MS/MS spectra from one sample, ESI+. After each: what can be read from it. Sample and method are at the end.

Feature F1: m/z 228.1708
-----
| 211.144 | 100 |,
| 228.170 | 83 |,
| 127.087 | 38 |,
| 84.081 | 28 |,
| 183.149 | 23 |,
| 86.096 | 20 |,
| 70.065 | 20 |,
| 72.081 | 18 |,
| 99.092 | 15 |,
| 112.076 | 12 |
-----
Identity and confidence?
Composition C11H22N3O2+; not identified further. (p = 0.97). It comes off at 1.1 min.
Ranked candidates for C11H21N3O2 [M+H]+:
3-(4-aminobutyl)-6-propan-2-ylpiperazine-2,5-dione, CC(C)C1NC(=O)C(CCCCN)NC1=O (in silico) 10%
something else 90%
Peaks:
m/z 70.065 C4H8N+
m/z 72.081 C4H10N+
m/z 84.081 C5H10N+
m/z 86.096 C5H12N+
m/z 99.092 C5H11N2+
m/z 112.076 C6H10NO+
m/z 127.087 C6H11N2O+
m/z 183.149 C10H19N2O+ (loss of CH3NO)
m/z 211.144 C11H19N2O2+ (loss of NH3)
m/z 228.170 precursor

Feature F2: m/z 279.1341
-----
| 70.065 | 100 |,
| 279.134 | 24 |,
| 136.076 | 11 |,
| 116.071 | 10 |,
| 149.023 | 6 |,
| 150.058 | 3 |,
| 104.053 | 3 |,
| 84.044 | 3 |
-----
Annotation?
Likely formula C14H18N2O4 ([M+H]+, ion C14H19N2O4+). Class: Carboxylic acids and derivatives. (p = 0.96). It comes off at 1.2 min.
Ranked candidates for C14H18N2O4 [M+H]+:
tyrosyl-proline, NC(Cc1ccc(O)cc1)C(=O)N1CCCC1C(=O)O 30%
prolyltyrosine, O=C(O)C(Cc1ccc(O)cc1)NC(=O)C1CCCN1 12%
something else 58%
Peaks:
m/z 70.065 C4H8N+
m/z 116.071 C5H10NO2+
m/z 136.076 C8H10NO+
m/z 149.023 C8H5O3+
m/z 279.134 precursor

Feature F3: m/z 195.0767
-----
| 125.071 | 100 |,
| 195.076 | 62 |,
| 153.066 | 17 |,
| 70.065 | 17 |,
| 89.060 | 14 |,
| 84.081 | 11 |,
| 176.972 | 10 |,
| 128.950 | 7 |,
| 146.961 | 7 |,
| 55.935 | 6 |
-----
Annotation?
Composition C9H11N2O3+; not identified further. (p = 1.00). It comes off at 1.2 min.
Peaks:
m/z 70.065 C4H8N+
m/z 125.071 C6H9N2O+ (loss of C3H2O2)
m/z 153.066 C7H9N2O2+ (loss of C2H2O)
m/z 195.076 precursor

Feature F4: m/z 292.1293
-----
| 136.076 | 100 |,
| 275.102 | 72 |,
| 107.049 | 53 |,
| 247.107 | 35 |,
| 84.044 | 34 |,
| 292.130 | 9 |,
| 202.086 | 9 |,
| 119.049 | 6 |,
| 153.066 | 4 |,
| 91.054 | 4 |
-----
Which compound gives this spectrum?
Composition C14H18N3O4+; not identified further. (p = 1.00). It comes off at 1.3 min.
Ranked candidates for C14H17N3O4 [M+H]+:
NC(=O)CCC1NC(=O)C(Cc2ccc(O)cc2)NC1=O (in silico) 12%
something else 88%
Peaks:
m/z 84.044 C4H6NO+
m/z 107.049 C7H7O+
m/z 119.049 C8H7O+
m/z 136.076 C8H10NO+
m/z 153.066 C7H9N2O2+
m/z 202.086 C12H12NO2+ (loss of C2H6N2O2)
m/z 247.107 C13H15N2O3+ (loss of CH3NO)
m/z 275.102 C14H15N2O4+ (loss of NH3)
m/z 292.130 precursor

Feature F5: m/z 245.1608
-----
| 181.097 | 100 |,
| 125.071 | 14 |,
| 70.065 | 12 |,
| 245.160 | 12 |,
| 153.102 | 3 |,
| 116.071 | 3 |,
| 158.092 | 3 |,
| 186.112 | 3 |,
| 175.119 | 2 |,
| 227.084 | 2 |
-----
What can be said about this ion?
Likely formula C10H20N4O3 ([M+H]+, ion C10H21N4O3+). (p = 0.83). It comes off at 1.3 min.
Peaks:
m/z 70.065 C4H8N+
m/z 125.071 C6H9N2O+
m/z 181.097 C9H13N2O2+ (loss of CH8N2O)
m/z 245.160 precursor

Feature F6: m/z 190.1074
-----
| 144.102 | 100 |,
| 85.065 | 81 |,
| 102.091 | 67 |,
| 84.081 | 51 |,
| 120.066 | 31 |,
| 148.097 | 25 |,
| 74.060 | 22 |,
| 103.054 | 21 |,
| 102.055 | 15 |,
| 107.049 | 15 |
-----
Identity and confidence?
Composition C8H16NO4+; not identified further. (p = 1.00). It comes off at 1.4 min.
Peaks:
m/z 74.060 C3H8NO+
m/z 84.081 C5H10N+
m/z 85.065 C5H9O+
m/z 102.055 C4H8NO2+ (loss of C4H8O2)
m/z 102.091 C5H12NO+ (loss of C3H4O3)
m/z 107.049 C7H7O+ (loss of CH9NO3)
m/z 120.066 C4H10NO3+ (loss of C4H6O)
m/z 144.102 C7H14NO2+ (loss of CH2O2)
m/z 148.097 C6H14NO3+ (loss of C2H2O)

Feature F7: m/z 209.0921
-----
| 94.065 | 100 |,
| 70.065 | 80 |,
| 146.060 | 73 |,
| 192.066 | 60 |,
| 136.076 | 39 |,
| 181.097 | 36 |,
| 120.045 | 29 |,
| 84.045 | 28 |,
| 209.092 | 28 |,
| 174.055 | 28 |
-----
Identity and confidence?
Tentative: Kynurenine (C10H12N2O3, [M+H]+), Nc1ccccc1C(=O)CC(N)C(=O)O, or a close isomer. It comes off at 1.4 min.
Peaks:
m/z 94.065 C6H8N+
m/z 120.045 C7H6NO+ (loss of C3H7NO2)
m/z 136.076 C8H10NO+ (loss of C2H3NO2)
m/z 146.060 C9H8NO+ (loss of CH5NO2)
m/z 174.055 C10H8NO2+ (loss of H2O + NH3)
m/z 192.066 C10H10NO3+ (loss of NH3)
m/z 209.092 precursor

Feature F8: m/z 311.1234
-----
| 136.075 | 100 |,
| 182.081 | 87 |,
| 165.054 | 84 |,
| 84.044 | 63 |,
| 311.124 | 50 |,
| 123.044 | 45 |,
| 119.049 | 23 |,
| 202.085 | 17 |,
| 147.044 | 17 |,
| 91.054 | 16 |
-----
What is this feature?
Putatively Glutamyltyrosine (C14H18N2O6, [M+H]+): NC(CCC(=O)NC(Cc1ccc(O)cc1)C(=O)O)C(=O)O. It comes off at 1.5 min.
Peaks:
m/z 84.044 C4H6NO+
m/z 91.054 C7H7+ benzyl/tropylium
m/z 119.049 C8H7O+
m/z 123.044 C7H7O2+
m/z 136.075 C8H10NO+ tyrosine immonium
m/z 147.044 C9H7O2+
m/z 165.054 C9H9O3+ (*C(Cc1ccc(O)cc1)C(=O)O)
m/z 182.081 C9H12NO3+ (*NC(Cc1ccc(O)cc1)C(=O)O)
m/z 202.085 C12H12NO2+
m/z 311.124 precursor

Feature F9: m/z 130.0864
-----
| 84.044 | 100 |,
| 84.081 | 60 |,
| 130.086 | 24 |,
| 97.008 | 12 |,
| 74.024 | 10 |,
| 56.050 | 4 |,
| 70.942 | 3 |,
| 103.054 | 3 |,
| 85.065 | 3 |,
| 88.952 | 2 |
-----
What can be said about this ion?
Composition C6H12NO2+; not identified further. Class: Carboxylic acids and derivatives. (p = 1.00). It comes off at 1.5 min.
Peaks:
m/z 56.050 C3H6N+ (loss of C3H6O2)
m/z 74.024 C2H4NO2+ (loss of C4H8)
m/z 84.044 C4H6NO+ (loss of C2H6O)
m/z 84.081 C5H10N+ (loss of CH2O2)
m/z 130.086 precursor

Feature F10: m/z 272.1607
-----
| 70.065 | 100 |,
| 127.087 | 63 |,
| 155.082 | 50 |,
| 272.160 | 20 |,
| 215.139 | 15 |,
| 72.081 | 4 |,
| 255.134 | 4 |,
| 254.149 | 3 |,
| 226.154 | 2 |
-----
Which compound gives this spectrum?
Composition C12H22N3O4+; not identified further. Class: Polypeptides. (p = 1.00). It comes off at 1.7 min.
Peaks:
m/z 70.065 C4H8N+
m/z 72.081 C4H10N+
m/z 127.087 C6H11N2O+
m/z 155.082 C7H11N2O2+
m/z 215.139 C10H19N2O3+ (loss of C2H3NO)
m/z 272.160 precursor

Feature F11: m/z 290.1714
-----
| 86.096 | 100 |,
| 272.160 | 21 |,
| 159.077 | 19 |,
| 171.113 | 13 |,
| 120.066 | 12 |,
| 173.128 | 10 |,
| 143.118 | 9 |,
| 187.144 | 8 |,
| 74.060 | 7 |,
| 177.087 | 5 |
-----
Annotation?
Likely formula C12H23N3O5 ([M+H]+, ion C12H24N3O5+). (p = 0.95). It comes off at 1.8 min.
Ranked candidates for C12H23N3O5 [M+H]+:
Ile-Ser-Ala, CCC(C)C(N)C(=O)NC(CO)C(=O)NC(C)C(=O)O 46%
Leu-Ser-Ala, CC(C)CC(N)C(=O)NC(CO)C(=O)NC(C)C(=O)O 9%
something else 45%
Peaks:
m/z 74.060 C3H8NO+
m/z 86.096 C5H12N+
m/z 120.066 C4H10NO3+
m/z 143.118 C7H15N2O+
m/z 159.077 C6H11N2O3+
m/z 171.113 C8H15N2O2+
m/z 173.128 C8H17N2O2+
m/z 177.087 C6H13N2O4+
m/z 187.144 C9H19N2O2+
m/z 272.160 C12H22N3O4+ (loss of H2O)

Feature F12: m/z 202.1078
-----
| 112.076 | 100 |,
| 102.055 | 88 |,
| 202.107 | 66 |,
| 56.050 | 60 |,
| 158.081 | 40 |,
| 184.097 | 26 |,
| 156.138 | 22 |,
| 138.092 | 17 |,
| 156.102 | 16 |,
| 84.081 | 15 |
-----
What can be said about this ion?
Composition C9H16NO4+; not identified further. (p = 0.99). It comes off at 1.9 min.
Peaks:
m/z 56.050 C3H6N+
m/z 84.081 C5H10N+
m/z 102.055 C4H8NO2+
m/z 112.076 C6H10NO+ (loss of C3H6O3)
m/z 138.092 C8H12NO+ (loss of CH2O2 + H2O)
m/z 156.102 C8H14NO2+ (loss of CH2O2)
m/z 158.081 C7H12NO3+ (loss of C2H4O)
m/z 184.097 C9H14NO3+ (loss of H2O)
m/z 202.107 precursor

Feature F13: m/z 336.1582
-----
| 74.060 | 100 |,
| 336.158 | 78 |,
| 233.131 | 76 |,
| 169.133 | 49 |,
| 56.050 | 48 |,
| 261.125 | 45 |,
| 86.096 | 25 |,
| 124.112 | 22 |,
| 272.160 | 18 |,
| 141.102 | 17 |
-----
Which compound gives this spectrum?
Likely formula C13H25N3O5S ([M+H]+, ion C13H26N3O5S+). (p = 0.96). It comes off at 2.0 min.
Peaks:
m/z 56.050 C3H6N+
m/z 74.060 C3H8NO+
m/z 86.096 C5H12N+
m/z 124.112 C8H14N+
m/z 141.102 C7H13N2O+
m/z 169.133 C9H17N2O+
m/z 233.131 C10H21N2O2S+
m/z 272.160 C12H22N3O4+ (loss of CH4OS)
m/z 336.158 precursor

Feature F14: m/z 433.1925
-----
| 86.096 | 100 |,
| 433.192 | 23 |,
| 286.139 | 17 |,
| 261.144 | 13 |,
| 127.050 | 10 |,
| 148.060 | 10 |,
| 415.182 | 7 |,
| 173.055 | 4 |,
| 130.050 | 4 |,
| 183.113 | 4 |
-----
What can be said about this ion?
Likely formula C17H28N4O9 ([M+H]+, ion C17H29N4O9+). (p = 0.99). It comes off at 2.1 min.
Ranked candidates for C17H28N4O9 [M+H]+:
CC(C)CC(NC(=O)C(CC(=O)O)NC(=O)CN)C(=O)NC(CCC(=O)O)C(=O)O (in silico) 19%
something else 81%
Peaks:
m/z 86.096 C5H12N+
m/z 127.050 C5H7N2O2+
m/z 148.060 C5H10NO4+
m/z 173.055 C6H9N2O4+
m/z 261.144 C11H21N2O5+
m/z 286.139 C12H20N3O5+
m/z 415.182 C17H27N4O8+ (loss of H2O)
m/z 433.192 precursor

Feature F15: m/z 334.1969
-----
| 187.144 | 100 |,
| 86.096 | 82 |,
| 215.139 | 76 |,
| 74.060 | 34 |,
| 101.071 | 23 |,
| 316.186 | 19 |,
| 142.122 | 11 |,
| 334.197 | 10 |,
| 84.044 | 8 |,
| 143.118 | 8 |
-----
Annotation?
Likely formula C14H27N3O6 ([M+H]+, ion C14H28N3O6+). (p = 0.98). It comes off at 2.2 min.
Ranked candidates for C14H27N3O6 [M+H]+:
Thr-Leu-Thr, CC(C)CC(NC(=O)C(N)C(C)O)C(=O)NC(C(=O)O)C(C)O 19%
Thr-Ile-Thr, CCC(C)C(NC(=O)C(N)C(C)O)C(=O)NC(C(=O)O)C(C)O 11%
something else 70%
Peaks:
m/z 74.060 C3H8NO+
m/z 84.044 C4H6NO+
m/z 86.096 C5H12N+
m/z 101.071 C4H9N2O+
m/z 142.122 C8H16NO+
m/z 143.118 C7H15N2O+
m/z 187.144 C9H19N2O2+
m/z 215.139 C10H19N2O3+
m/z 316.186 C14H26N3O5+ (loss of H2O)
m/z 334.197 precursor

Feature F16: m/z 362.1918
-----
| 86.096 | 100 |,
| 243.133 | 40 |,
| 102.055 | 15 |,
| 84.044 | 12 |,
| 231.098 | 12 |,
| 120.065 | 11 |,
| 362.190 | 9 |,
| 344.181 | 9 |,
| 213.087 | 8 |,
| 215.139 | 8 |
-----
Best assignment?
Likely formula C15H27N3O7 ([M+H]+, ion C15H28N3O7+). (p = 0.99). It comes off at 2.3 min.
Ranked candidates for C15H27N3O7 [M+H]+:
Ile-Glu-Thr, CCC(C)C(N)C(=O)NC(CCC(=O)O)C(=O)NC(C(=O)O)C(C)O 25%
Leu-Glu-Thr, CC(C)CC(N)C(=O)NC(CCC(=O)O)C(=O)NC(C(=O)O)C(C)O 5%
something else 70%
Peaks:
m/z 84.044 C4H6NO+
m/z 86.096 C5H12N+
m/z 102.055 C4H8NO2+
m/z 120.065 C4H10NO3+
m/z 213.087 C9H13N2O4+
m/z 215.139 C10H19N2O3+
m/z 231.098 C9H15N2O5+
m/z 243.133 C11H19N2O4+
m/z 344.181 C15H26N3O6+ (loss of H2O)
m/z 362.190 precursor

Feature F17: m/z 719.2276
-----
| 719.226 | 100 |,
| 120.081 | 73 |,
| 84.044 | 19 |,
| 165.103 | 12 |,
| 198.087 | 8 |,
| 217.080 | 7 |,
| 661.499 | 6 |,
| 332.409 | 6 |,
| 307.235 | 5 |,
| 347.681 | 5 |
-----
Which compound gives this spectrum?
Formula only (level 4): C32H38BrF3N8O3, [M+H]+. It comes off at 2.4 min.
Peaks:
m/z 84.044 C4H6NO+
m/z 120.081 C8H10N+
m/z 198.087 C8H12N3O3+
m/z 719.226 precursor

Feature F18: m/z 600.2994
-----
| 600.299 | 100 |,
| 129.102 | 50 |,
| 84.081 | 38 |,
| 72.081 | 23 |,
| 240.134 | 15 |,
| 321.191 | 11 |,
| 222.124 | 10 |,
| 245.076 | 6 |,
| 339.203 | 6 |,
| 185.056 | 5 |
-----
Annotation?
Likely formula C25H41N7O10 ([M+H]+, ion C25H42N7O10+). (p = 0.93). It comes off at 2.4 min.
Ranked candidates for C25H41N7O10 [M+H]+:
CC(C)C(NC(=O)C(CCCCN)NC(=O)C1CCC(=O)N1)C(=O)NC(CC(N)=O)C(=O)NC(CCC(=O)O)C(=O)O (in silico) 18%
something else 82%
Peaks:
m/z 72.081 C4H10N+
m/z 84.081 C5H10N+
m/z 129.102 C6H13N2O+
m/z 222.124 C11H16N3O2+
m/z 240.134 C11H18N3O3+
m/z 245.076 C9H13N2O6+
m/z 339.203 C16H27N4O4+
m/z 600.299 precursor

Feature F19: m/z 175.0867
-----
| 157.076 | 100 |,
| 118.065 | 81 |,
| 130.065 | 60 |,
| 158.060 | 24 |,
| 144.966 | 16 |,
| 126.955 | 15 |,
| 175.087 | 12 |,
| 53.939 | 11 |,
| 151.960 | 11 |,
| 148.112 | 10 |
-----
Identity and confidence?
Composition C10H11N2O+; not identified further. Possibly formed in the source. (p = 1.00). It comes off at 2.4 min.
Peaks:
m/z 118.065 C8H8N+ (loss of C2H3NO)
m/z 130.065 C9H8N+ (loss of CH3NO)
m/z 157.076 C10H9N2+ (loss of H2O)
m/z 158.060 C10H8NO+ (loss of NH3)
m/z 175.087 precursor

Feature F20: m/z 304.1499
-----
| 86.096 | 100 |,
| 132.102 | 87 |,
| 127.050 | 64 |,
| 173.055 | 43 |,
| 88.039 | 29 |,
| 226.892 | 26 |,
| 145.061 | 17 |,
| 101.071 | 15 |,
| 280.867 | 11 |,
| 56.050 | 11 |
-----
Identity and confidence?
Likely formula C12H21N3O6 ([M+H]+, ion C12H22N3O6+). (p = 0.97). It comes off at 2.5 min.
Ranked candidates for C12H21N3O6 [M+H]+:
Gly-Asp-Leu, CC(C)CC(NC(=O)C(CC(=O)O)NC(=O)CN)C(=O)O 11%
Gly-Asp-Ile, CCC(C)C(NC(=O)C(CC(=O)O)NC(=O)CN)C(=O)O 11%
something else 78%
Peaks:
m/z 56.050 C3H6N+
m/z 86.096 C5H12N+
m/z 88.039 C3H6NO2+
m/z 101.071 C4H9N2O+
m/z 127.050 C5H7N2O2+
m/z 132.102 C6H14NO2+
m/z 145.061 C5H9N2O3+
m/z 173.055 C6H9N2O4+

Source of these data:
Sample origin: Pseudomonas aeruginosa
Mass spectrometer: Q Exactive
This injection: health: cystic fibrosis clinical isolate; medium: Lysogeny Broth (LB); extract: ethyl acetate then methanol; material: culture; strain: isolate VVP10
Project: P aeruginosa specialized metabolome
Keywords: cystic fibrosis, pseudomonas
